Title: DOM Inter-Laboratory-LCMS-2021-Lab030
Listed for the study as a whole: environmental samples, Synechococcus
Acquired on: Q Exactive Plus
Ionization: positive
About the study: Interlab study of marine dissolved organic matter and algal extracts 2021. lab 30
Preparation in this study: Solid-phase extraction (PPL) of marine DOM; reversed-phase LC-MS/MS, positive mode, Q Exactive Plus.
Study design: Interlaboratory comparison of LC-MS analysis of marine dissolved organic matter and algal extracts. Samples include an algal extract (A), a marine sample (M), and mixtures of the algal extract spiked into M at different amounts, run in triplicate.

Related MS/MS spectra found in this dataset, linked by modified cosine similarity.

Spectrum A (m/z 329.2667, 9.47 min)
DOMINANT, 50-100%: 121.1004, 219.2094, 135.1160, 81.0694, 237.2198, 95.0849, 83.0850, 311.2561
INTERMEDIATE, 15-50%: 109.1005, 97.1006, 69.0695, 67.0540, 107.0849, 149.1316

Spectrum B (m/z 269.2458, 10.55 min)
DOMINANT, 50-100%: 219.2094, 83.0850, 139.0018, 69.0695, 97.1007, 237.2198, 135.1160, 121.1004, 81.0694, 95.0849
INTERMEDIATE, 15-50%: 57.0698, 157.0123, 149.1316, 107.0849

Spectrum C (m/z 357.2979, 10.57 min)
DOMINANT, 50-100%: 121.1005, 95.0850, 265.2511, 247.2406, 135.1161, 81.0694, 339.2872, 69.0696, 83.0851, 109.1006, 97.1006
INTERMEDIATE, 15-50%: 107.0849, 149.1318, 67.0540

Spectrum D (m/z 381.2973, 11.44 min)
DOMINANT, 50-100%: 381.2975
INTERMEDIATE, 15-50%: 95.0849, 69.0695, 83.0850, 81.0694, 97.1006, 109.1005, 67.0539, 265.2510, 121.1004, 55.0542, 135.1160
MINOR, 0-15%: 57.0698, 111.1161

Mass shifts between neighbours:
C vs A: delta m/z 28.0312, +C2H4
D vs C: delta m/z 23.9995, +C2
A vs B: delta m/z 60.0208, +C2H4O2

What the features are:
C: Fragment formulas: 121.1005 C9H13+, 95.0850 C7H11+. MG 18:1, C21H40O4, [M+H]+ (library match).
A: The ion is C19H37O4+. Likely class: Glycerolipids.
D: The ion is C23H41O4+. Likely class: Glycerolipids. Confidence 1.00.
B: Fragment formulas: 219.2094 C16H27+, 83.0850 C6H11+, 69.0695 C5H9+. The ion is C17H33O2+. Likely class: Fatty Acyls. Confidence 1.00.
